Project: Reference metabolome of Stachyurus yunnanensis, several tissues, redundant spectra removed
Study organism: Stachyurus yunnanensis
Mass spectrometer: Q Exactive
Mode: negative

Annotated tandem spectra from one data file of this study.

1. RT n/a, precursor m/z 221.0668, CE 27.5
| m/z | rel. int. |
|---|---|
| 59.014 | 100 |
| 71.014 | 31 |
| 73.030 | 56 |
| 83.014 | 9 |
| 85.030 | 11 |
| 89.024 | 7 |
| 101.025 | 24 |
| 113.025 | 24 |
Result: Ion C8H13O7-, likely [M-H]- of C8H14O7; structure open. Estimated probability 0.97.
Peak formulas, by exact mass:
  113.025 C5H5O3-
  101.025 C4H5O3-
  89.024 C3H5O3-
  85.030 C4H5O2-
  83.014 C4H3O2-
  73.030 C3H5O2-
  71.014 C3H3O2-
  59.014 C2H3O2-
Ranked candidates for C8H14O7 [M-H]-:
  CC(=O)OC(C(=O)CO)C(O)C(O)CO (in silico) (11%)
  [(3S,4R,5R)-3,4,5,6-tetrahydroxy-2-oxohexyl] acetate, CC(=O)OCC(=O)C(O)C(O)C(O)CO (3%)
  none of these (86%)

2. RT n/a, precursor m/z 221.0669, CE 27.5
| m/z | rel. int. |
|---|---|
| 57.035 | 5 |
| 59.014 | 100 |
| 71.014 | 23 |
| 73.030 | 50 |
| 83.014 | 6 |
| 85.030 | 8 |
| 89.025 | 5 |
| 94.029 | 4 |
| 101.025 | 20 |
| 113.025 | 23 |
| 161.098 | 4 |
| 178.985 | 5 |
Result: Ion C8H13O7-, likely [M-H]- of C8H14O7; structure open. Estimated probability 0.97.
Peak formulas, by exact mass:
  113.025 C5H5O3-
  101.025 C4H5O3-
  89.025 C3H5O3-
  85.030 C4H5O2-
  83.014 C4H3O2-
  73.030 C3H5O2-
  71.014 C3H3O2-
  59.014 C2H3O2-
  57.035 C3H5O-
Ranked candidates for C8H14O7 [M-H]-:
  CC(=O)OC(C(=O)CO)C(O)C(O)CO (in silico) (11%)
  [(3S,4R,5R)-3,4,5,6-tetrahydroxy-2-oxohexyl] acetate, CC(=O)OCC(=O)C(O)C(O)C(O)CO (3%)
  none of these (86%)

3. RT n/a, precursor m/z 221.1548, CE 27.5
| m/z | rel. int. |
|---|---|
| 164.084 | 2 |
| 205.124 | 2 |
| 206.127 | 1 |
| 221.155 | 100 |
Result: Ion formula C14H21O2-; adduct and structure open. Class: Benzene and substituted derivatives. Estimated probability 1.00.
Peak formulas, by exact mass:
  221.155 C14H21O2- (precursor)
  205.124 C13H17O2- (CH4 lost)
  164.084 C10H12O2-•

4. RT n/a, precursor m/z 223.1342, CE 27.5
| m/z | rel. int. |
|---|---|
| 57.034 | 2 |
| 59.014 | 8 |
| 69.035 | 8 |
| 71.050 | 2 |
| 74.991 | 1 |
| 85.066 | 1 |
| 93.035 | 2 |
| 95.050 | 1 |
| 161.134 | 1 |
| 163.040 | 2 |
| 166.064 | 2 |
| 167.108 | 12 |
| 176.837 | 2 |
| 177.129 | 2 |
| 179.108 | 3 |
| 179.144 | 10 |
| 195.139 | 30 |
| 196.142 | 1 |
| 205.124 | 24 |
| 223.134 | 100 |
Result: Ion formula C13H19O3-; adduct and structure open. Estimated probability 1.00.
Peak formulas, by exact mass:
  223.134 C13H19O3- (precursor)
  205.124 C13H17O2- (H2O lost)
  195.139 C12H19O2- (CO lost)
  179.144 C12H19O- (CO2 lost)
  179.108 C11H15O2- (C2H4O lost)
  177.129 C12H17O- (CH2O2 lost)
  167.108 C10H15O2- (C3H4O lost)
  161.134 C12H17- (CH2O3 lost)
  95.050 C6H7O-
  93.035 C6H5O-
  85.066 C5H9O-
  71.050 C4H7O-
  69.035 C4H5O-
  59.014 C2H3O2-
  57.034 C3H5O-

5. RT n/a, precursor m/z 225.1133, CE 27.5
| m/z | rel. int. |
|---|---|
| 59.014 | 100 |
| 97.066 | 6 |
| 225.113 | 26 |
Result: Ion formula C12H17O4-; adduct and structure open. Estimated probability 1.00.
Peak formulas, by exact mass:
  225.113 C12H17O4- (precursor)
  97.066 C6H9O-
  59.014 C2H3O2-

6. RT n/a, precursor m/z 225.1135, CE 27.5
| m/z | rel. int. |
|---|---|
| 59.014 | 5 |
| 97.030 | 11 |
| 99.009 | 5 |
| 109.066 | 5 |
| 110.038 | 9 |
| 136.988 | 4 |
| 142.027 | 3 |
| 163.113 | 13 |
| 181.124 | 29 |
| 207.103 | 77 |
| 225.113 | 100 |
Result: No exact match. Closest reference: 5-(4-methyl-5-oxo-2H-furan-3-yl)pentanoic acid, CC1=C(CCCCC(=O)O)COC1=O ([M-H]- 197.0819), shifted by +28.0313 (+C2H4). Ion C12H17O4-, neutral C12H18O4. The link is tentative.
Peak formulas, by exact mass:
  225.113 C12H17O4- (precursor)
  207.103 C12H15O3- (H2O lost)
  181.124 C11H17O2- (CO2 lost)
  163.113 C11H15O- (CH2O3 lost)
  109.066 C7H9O-
  97.030 C5H5O2-
  59.014 C2H3O2-

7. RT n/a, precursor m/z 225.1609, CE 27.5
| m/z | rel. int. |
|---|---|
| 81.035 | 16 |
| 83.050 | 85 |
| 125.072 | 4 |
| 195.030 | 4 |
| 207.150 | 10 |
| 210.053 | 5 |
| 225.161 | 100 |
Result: Ion C12H21N2O2-, likely [M-H]- of C12H22N2O2; structure open. Estimated probability 0.98.
Peak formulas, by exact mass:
  225.161 C12H21N2O2- (precursor)
  207.150 C12H19N2O- (H2O lost)
  125.072 C6H9N2O-
  83.050 C5H7O-
  81.035 C5H5O-

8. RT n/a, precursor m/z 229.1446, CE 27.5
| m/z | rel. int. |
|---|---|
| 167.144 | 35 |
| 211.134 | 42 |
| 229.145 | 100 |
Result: Ion formula C12H21O4-; adduct and structure open. Class: Fatty Acyls. Estimated probability 1.00.
Peak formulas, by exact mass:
  229.145 C12H21O4- (precursor)
  211.134 C12H19O3- (H2O lost)
  167.144 C11H19O- (CH2O3 lost)

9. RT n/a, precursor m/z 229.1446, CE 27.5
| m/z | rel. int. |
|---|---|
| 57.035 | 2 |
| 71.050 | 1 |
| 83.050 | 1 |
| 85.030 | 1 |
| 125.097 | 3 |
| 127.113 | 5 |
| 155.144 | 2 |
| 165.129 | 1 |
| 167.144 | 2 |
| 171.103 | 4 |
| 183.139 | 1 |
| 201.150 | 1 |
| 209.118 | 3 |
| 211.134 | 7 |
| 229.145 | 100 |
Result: Ion formula C12H21O4-; adduct and structure open. Estimated probability 1.00.
Peak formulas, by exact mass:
  229.145 C12H21O4- (precursor)
  211.134 C12H19O3- (H2O lost)
  201.150 C11H21O3- (CO lost)
  183.139 C11H19O2- (CH2O2 lost)
  171.103 C9H15O3- (C3H6O lost)
  167.144 C11H19O- (CH2O3 lost)
  165.129 C11H17O- (CH2O2 + H2O lost)
  155.144 C10H19O- (C2H2O3 lost)
  127.113 C8H15O-
  125.097 C8H13O-
  85.030 C4H5O2-
  83.050 C5H7O-
  71.050 C4H7O-
  57.035 C3H5O-

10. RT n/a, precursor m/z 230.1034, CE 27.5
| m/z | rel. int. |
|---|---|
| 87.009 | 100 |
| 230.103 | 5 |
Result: Ion C10H16NO5-, likely [M-H]- of C10H17NO5; structure open. Estimated probability 1.00.
Peak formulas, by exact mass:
  230.103 C10H16NO5- (precursor)
  87.009 C3H3O3-

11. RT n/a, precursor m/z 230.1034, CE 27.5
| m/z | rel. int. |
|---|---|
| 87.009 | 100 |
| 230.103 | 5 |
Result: Ion C10H16NO5-, likely [M-H]- of C10H17NO5; structure open. Estimated probability 1.00.
Peak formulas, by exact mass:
  230.103 C10H16NO5- (precursor)
  87.009 C3H3O3-

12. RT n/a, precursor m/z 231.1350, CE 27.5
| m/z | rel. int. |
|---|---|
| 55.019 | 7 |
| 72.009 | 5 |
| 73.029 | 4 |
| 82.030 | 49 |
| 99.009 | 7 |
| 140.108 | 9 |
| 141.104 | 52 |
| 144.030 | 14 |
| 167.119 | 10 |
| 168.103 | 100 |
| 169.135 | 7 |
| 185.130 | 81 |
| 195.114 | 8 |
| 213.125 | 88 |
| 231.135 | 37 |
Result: Ion formula C10H19N2O4-; adduct and structure open. Class: Carboxylic acids and derivatives. Estimated probability 1.00.
Peak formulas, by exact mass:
  231.135 C10H19N2O4- (precursor)
  213.125 C10H17N2O3- (H2O lost)
  195.114 C10H15N2O2- (2 H2O lost)
  185.130 C9H17N2O2- (CH2O2 lost)
  169.135 C9H17N2O- (CH2O3 lost)
  168.103 C9H14NO2- (CH5NO2 lost)
  167.119 C9H15N2O- (CH2O2 + H2O lost)
  144.030 C5H6NO4- (C5H13N lost)
  141.104 C7H13N2O- (C3H6O3 lost)
  140.108 C8H14NO- (C2H5NO3 lost)
  99.009 C4H3O3-
  82.030 C4H4NO-
  73.029 C3H5O2-
  72.009 C2H2NO2-
  55.019 C3H3O-

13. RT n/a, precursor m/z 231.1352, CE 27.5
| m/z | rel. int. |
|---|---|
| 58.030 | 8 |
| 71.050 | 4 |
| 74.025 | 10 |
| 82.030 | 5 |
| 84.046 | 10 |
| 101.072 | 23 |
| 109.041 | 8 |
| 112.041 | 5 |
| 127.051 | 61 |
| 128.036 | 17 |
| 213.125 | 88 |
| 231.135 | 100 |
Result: Ion formula C10H19N2O4-; adduct and structure open. Class: Carboxylic acids and derivatives. Estimated probability 1.00.
Peak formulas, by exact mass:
  231.135 C10H19N2O4- (precursor)
  213.125 C10H17N2O3- (H2O lost)
  128.036 C5H6NO3-
  127.051 C5H7N2O2-
  112.041 C5H6NO2-
  109.041 C5H5N2O-
  101.072 C4H9N2O-
  84.046 C4H6NO-
  82.030 C4H4NO-
  74.025 C2H4NO2-
  71.050 C4H7O-
  58.030 C2H4NO-

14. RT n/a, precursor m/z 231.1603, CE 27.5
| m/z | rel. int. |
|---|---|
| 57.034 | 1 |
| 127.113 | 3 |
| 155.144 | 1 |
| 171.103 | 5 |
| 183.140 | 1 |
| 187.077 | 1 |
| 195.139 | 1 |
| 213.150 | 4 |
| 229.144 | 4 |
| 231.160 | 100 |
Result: Ion C12H23O4-, likely [M-H]- of C12H24O4; structure open. Estimated probability 1.00.
Peak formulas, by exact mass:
  231.160 C12H23O4- (precursor)
  213.150 C12H21O3- (H2O lost)
  195.139 C12H19O2- (2 H2O lost)
  183.140 C11H19O2- (CH4O2 lost)
  171.103 C9H15O3- (C3H8O lost)
  155.144 C10H19O- (C2H4O3 lost)
  127.113 C8H15O-
  57.034 C3H5O-
Ranked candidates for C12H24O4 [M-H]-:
  9,10-dihydroxydodecanoic acid, CCC(O)C(O)CCCCCCCC(=O)O (22%)
  O=C(O)CCCCCCCC(O)CCCO (in silico) (13%)
  9,11-dihydroxydodecanoic acid, CC(O)CC(O)CCCCCCCC(=O)O (8%)
  none of these (57%)

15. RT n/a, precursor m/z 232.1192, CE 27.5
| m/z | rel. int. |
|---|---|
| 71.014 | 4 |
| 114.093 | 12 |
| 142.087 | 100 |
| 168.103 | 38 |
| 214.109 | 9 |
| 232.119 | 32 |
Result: Ion formula C10H18NO5-; adduct and structure open. Class: Carboxylic acids and derivatives. Estimated probability 1.00.
Peak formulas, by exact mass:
  232.119 C10H18NO5- (precursor)
  214.109 C10H16NO4- (H2O lost)
  168.103 C9H14NO2- (CH2O2 + H2O lost)
  142.087 C7H12NO2- (C3H6O3 lost)
  114.093 C6H12NO-
  71.014 C3H3O2-

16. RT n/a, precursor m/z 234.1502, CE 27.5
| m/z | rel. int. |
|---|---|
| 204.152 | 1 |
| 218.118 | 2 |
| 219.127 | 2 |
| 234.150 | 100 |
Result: Ion C14H20NO2-, likely [M-H]- of C14H21NO2; structure open. Class: Benzene and substituted derivatives. Estimated probability 0.99.
Peak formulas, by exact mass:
  234.150 C14H20NO2- (precursor)
  219.127 C13H17NO2-•
  218.118 C13H16NO2- (CH4 lost)
Ranked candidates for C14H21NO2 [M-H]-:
  2,6-ditert-butyl-4-nitrosophenol, CC(C)(C)c1cc(N=O)cc(C(C)(C)C)c1O (48%)
  1,3-ditert-butyl-5-nitrobenzene, CC(C)(C)c1cc([N+](=O)[O-])cc(C(C)(C)C)c1 (4%)
  none of these (48%)

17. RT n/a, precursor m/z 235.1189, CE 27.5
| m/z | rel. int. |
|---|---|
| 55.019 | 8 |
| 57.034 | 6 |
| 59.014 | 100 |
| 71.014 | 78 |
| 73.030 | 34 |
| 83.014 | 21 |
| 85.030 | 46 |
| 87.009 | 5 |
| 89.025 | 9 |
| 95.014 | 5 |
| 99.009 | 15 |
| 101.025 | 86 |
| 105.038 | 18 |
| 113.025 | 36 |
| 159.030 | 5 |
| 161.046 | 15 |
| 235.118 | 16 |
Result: Ion C10H19O6-, likely [M-H]- of C10H20O6; structure open. Class: Organooxygen compounds. Estimated probability 0.98.
Peak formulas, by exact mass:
  235.118 C10H19O6- (precursor)
  161.046 C6H9O5- (C4H10O lost)
  113.025 C5H5O3-
  101.025 C4H5O3-
  99.009 C4H3O3-
  95.014 C5H3O2-
  89.025 C3H5O3-
  87.009 C3H3O3-
  85.030 C4H5O2-
  83.014 C4H3O2-
  73.030 C3H5O2-
  71.014 C3H3O2-
  59.014 C2H3O2-
  57.034 C3H5O-
  55.019 C3H3O-
Ranked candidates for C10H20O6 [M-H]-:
  2-(hydroxymethyl)-6-(2-methylpropoxy)oxane-3,4,5-triol, CC(C)COC1OC(CO)C(O)C(O)C1O (8%)
  Butyl-a-glucopyranoside, CCCCOC1OC(CO)C(O)C(O)C1O (5%)
  2,5-bis(hydroxymethyl)-2-(2-methylpropoxy)oxolane-3,4-diol, CC(C)COC1(CO)OC(CO)C(O)C1O (3%)
  none of these (84%)

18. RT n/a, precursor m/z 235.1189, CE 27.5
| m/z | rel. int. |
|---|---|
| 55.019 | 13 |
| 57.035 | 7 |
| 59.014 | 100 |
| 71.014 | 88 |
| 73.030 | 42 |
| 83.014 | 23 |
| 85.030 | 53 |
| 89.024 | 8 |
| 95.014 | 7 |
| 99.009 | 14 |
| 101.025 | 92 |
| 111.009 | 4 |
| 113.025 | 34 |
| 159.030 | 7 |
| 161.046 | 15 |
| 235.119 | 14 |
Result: Ion C10H19O6-, likely [M-H]- of C10H20O6; structure open. Class: Organooxygen compounds. Estimated probability 0.98.
Peak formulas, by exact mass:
  235.119 C10H19O6- (precursor)
  161.046 C6H9O5- (C4H10O lost)
  113.025 C5H5O3-
  111.009 C5H3O3-
  101.025 C4H5O3-
  99.009 C4H3O3-
  95.014 C5H3O2-
  89.024 C3H5O3-
  85.030 C4H5O2-
  83.014 C4H3O2-
  73.030 C3H5O2-
  71.014 C3H3O2-
  59.014 C2H3O2-
  57.035 C3H5O-
  55.019 C3H3O-
Ranked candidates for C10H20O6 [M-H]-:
  2-(hydroxymethyl)-6-(2-methylpropoxy)oxane-3,4,5-triol, CC(C)COC1OC(CO)C(O)C(O)C1O (8%)
  Butyl-a-glucopyranoside, CCCCOC1OC(CO)C(O)C(O)C1O (5%)
  2,5-bis(hydroxymethyl)-2-(2-methylpropoxy)oxolane-3,4-diol, CC(C)COC1(CO)OC(CO)C(O)C1O (3%)
  none of these (84%)
